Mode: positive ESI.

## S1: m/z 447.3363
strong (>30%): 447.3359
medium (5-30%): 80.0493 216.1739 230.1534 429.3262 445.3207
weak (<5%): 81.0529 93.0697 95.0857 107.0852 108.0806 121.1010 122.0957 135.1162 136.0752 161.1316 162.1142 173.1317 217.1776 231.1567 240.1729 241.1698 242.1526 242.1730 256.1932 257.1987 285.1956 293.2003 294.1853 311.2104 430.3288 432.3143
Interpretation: Likely formula C30H42N2O ([M+H]+, ion C30H43N2O+). Confidence 0.91. Retention 876 s.
Peaks: m/z 80.0493 C5H6N+ | m/z 93.0697 C7H9+ | m/z 107.0852 C8H11+ | m/z 108.0806 C7H10N+ | m/z 161.1316 C12H17+ | m/z 216.1739 C15H22N+ | m/z 230.1534 C15H20NO+ | m/z 241.1698 C16H21N2+ | m/z 293.2003 C20H25N2+ | m/z 429.3262 C30H41N2+ (loss of H2O) | m/z 447.3359 C30H43N2O+ precursor

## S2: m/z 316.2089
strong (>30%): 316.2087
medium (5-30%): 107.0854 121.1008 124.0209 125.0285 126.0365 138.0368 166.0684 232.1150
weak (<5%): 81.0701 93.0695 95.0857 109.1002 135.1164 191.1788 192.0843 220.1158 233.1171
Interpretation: Best ion formula, uncertain: C20H30NS+. Confidence 0.51. Retention 879 s.
Peaks: m/z 81.0701 C6H9+ | m/z 93.0695 C7H9+ | m/z 95.0857 C7H11+ | m/z 107.0854 C8H11+ | m/z 109.1002 C8H13+ | m/z 124.0209 C6H6NS+ | m/z 125.0285 C6H7NS+• | m/z 126.0365 C6H8NS+ | m/z 138.0368 C7H8NS+ | m/z 166.0684 C9H12NS+ | m/z 191.1788 C14H23+ | m/z 192.0843 C11H14NS+ | m/z 220.1158 C13H18NS+ (loss of C7H12) | m/z 232.1150 C14H18NS+ (loss of C6H12) | m/z 316.2087 C20H30NS+ precursor

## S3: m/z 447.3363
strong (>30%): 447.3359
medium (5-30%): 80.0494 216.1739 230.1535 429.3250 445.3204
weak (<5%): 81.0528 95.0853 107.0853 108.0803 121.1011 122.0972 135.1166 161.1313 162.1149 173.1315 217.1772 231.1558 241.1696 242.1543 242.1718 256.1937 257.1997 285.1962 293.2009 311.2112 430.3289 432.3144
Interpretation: Likely formula C30H42N2O ([M+H]+, ion C30H43N2O+). Confidence 0.91. Retention 877 s.
Peaks: m/z 80.0494 C5H6N+ | m/z 95.0853 C7H11+ | m/z 107.0853 C8H11+ | m/z 161.1313 C12H17+ | m/z 173.1315 C13H17+ | m/z 216.1739 C15H22N+ | m/z 230.1535 C15H20NO+ | m/z 241.1696 C16H21N2+ | m/z 293.2009 C20H25N2+ | m/z 429.3250 C30H41N2+ (loss of H2O) | m/z 447.3359 C30H43N2O+ precursor

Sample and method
Source: Dysidea (sponge)
Run details: extract: dichloromethane-methanol (1:1); setting: Solomon Islands; method: C18 reversed phase, positive ESI, Bruker ImpactII Qq-TOF; material: frozen sponge tissue
Dataset: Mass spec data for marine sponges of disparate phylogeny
Tags: Marine sponge, Natural products
Repository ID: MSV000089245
